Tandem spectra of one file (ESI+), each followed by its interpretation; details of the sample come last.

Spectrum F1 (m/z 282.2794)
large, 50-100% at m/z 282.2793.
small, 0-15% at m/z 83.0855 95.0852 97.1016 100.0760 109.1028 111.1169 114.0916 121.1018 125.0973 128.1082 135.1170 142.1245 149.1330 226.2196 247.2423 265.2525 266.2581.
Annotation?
Ion formula C18H36NO+; adduct and structure open. (p = 0.99). Retention time: 9.4 min.
Assigned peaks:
  282.2793 C18H36NO+ precursor
  265.2525 C18H33O+ (NH3 lost)
  247.2423 C18H31+ (H2O + NH3 lost)
  149.1330 C11H17+ (C7H19NO lost)
  135.1170 C10H15+ (C8H21NO lost)
  128.1082 C7H14NO+ (C11H22 lost)
  125.0973 C8H13O+ (C10H23N lost)
  121.1018 C9H13+ (C9H23NO lost)
  114.0916 C6H12NO+ (C12H24 lost)
  111.1169 C8H15+ (C10H21NO lost)
  100.0760 C5H10NO+ (C13H26 lost)
  97.1016 C7H13+ (C11H23NO lost)
  95.0852 C7H11+ (C11H25NO lost)
  83.0855 C6H11+ (C12H25NO lost)

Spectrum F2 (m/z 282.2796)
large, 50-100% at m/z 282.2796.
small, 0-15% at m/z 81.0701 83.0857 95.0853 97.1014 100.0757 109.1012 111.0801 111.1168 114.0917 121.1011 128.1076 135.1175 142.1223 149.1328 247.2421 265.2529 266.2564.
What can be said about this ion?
C18H36NO+; most likely C18H35NO as [M+H]+. No structure assigned. Class: Fatty Acyls. (p = 0.86). Retention time: 9.4 min.
Assigned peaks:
  282.2796 C18H36NO+ precursor
  265.2529 C18H33O+ (NH3 lost)
  247.2421 C18H31+ (H2O + NH3 lost)
  149.1328 C11H17+ (C7H19NO lost)
  142.1223 C8H16NO+ (C10H20 lost)
  135.1175 C10H15+ (C8H21NO lost)
  128.1076 C7H14NO+ (C11H22 lost)
  121.1011 C9H13+ (C9H23NO lost)
  114.0917 C6H12NO+ (C12H24 lost)
  111.1168 C8H15+ (C10H21NO lost)
  111.0801 C7H11O+ (C11H25N lost)
  109.1012 C8H13+ (C10H23NO lost)
  100.0757 C5H10NO+ (C13H26 lost)
  97.1014 C7H13+ (C11H23NO lost)
  95.0853 C7H11+ (C11H25NO lost)
  83.0857 C6H11+ (C12H25NO lost)
  81.0701 C6H9+

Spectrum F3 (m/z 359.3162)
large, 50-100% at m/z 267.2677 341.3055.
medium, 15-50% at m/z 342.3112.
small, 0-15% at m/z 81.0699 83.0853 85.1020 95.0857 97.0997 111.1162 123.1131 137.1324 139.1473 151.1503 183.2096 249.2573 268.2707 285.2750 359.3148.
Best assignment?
Ion formula C21H43O4+; adduct and structure open. (p = 1.00). Retention time: 10.4 min.
Assigned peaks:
  359.3148 C21H43O4+ precursor
  341.3055 C21H41O3+ (H2O lost)
  267.2677 C18H35O+ (C3H8O3 lost)
  249.2573 C18H33+ (C3H10O4 lost)
  183.2096 C13H27+ (C8H16O4 lost)
  137.1324 C10H17+
  111.1162 C8H15+
  97.0997 C7H13+
  95.0857 C7H11+
  85.1020 C6H13+
  83.0853 C6H11+
  81.0699 C6H9+

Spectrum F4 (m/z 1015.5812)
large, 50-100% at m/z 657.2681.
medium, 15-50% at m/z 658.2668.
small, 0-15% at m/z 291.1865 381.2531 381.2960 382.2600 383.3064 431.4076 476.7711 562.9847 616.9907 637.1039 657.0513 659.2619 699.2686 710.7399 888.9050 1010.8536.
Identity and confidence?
Unassigned. Retention time: 10.4 min.

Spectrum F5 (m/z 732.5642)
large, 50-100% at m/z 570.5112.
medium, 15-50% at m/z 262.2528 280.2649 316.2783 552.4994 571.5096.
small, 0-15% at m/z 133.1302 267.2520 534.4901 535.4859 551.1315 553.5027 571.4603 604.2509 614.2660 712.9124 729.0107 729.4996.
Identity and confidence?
C40H78NO10+; most likely C40H77NO10 as [M+H]+. No structure assigned. (p = 0.91). Retention time: 11.2 min.
Assigned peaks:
  571.5096 C38H67O3+ (C2H11NO7 lost)
  571.4603 C33H63O7+ (C7H15NO3 lost)
  570.5112 C34H68NO5+ (C6H10O5 lost)
  552.4994 C34H66NO4+ (C6H12O6 lost)
  535.4859 C38H63O+ (C2H15NO9 lost)
  534.4901 C34H64NO3+ (C6H14O7 lost)
  280.2649 C18H34NO+
  262.2528 C18H32N+

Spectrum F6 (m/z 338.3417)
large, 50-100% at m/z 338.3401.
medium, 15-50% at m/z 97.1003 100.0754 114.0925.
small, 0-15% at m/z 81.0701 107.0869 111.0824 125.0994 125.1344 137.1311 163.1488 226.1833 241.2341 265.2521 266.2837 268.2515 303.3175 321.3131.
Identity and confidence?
Ion formula C22H44NO+; adduct and structure open. (p = 0.98). Retention time: 11.3 min.
Assigned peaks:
  338.3401 C22H44NO+ precursor
  321.3131 C22H41O+ (NH3 lost)
  266.2837 C18H36N+ (C4H8O lost)
  265.2521 C18H33O+ (C4H11N lost)
  163.1488 C12H19+ (C10H25NO lost)
  137.1311 C10H17+
  114.0925 C6H12NO+
  100.0754 C5H10NO+
  97.1003 C7H13+
  81.0701 C6H9+

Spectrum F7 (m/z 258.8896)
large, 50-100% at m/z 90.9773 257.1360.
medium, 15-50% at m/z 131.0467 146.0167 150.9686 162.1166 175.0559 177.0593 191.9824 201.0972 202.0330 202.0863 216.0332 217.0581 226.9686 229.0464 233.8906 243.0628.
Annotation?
No annotation. Retention time: 13.4 min.

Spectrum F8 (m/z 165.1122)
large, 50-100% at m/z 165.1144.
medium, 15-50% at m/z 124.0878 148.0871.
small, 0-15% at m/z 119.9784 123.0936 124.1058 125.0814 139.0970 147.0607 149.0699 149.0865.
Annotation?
Ion formula C8H13N4+; adduct and structure open. (p = 1.00). Retention time: 14.1 min.
Assigned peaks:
  165.1144 C8H13N4+ precursor
  148.0871 C8H10N3+ (NH3 lost)
  139.0970 C6H11N4+ (C2H2 lost)
  125.0814 C5H9N4+ (C3H4 lost)
  124.0878 C6H10N3+ (C2H3N lost)

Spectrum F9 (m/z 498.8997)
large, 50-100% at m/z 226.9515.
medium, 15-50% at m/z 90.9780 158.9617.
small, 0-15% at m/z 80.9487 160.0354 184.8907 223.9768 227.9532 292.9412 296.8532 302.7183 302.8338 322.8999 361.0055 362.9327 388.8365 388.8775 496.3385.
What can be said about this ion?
Not annotated. Retention time: 14.5 min.

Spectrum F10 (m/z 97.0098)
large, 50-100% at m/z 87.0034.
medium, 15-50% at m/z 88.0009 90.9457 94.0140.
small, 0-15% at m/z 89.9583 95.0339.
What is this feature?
No confident match or formula. Retention time: 14.7 min.

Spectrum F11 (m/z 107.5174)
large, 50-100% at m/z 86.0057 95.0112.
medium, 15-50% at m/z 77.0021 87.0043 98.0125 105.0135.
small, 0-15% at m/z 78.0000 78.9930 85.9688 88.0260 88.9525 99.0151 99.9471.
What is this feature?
Not annotated. Retention time: 14.8 min.

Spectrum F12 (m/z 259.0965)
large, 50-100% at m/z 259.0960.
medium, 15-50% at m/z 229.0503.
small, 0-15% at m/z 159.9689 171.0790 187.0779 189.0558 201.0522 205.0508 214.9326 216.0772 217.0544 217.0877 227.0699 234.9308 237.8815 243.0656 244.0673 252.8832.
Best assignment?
Ion formula C15H15O4+; adduct and structure open. (p = 1.00). Retention time: 14.9 min.
Structure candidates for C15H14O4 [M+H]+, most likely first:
  Xanthoxyletin, COc1c2c(cc3oc(=O)ccc13)OC(C)(C)C=C2 (10%)
  Alloxanthoxyletin, COc1cc2oc(=O)ccc2c2c1C=CC(C)(C)O2 (7%)
  5-Methoxyseselin, COc1cc2c(c3oc(=O)ccc13)C=CC(C)(C)O2 (6%)
  4-methoxy-8,8-dimethylpyrano[2,3-f]chromen-2-one, COc1cc(=O)oc2c3c(ccc12)OC(C)(C)C=C3 (5%)
  something else (72%)
Assigned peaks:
  259.0960 C15H15O4+ precursor
  243.0656 C14H11O4+ (CH4 lost)
  229.0503 C13H9O4+ (C2H6 lost)
  227.0699 C14H11O3+ (CH4O lost)
  205.0508 C11H9O4+ (C4H6 lost)
  189.0558 C11H9O3+ (C4H6O lost)
  171.0790 C12H11O+ (C3H4O3 lost)

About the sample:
Source: Citrus sinensis
MS platform: maXis 4G
Preparation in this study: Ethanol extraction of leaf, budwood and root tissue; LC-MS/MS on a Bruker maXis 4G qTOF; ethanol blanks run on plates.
Extract: ethanol
Strain: Hamlin scion
Material: Budwood
Setting: orchard grove
Genotype: rootstock Swingle
Disease rating: 3
Health: Sick
Project: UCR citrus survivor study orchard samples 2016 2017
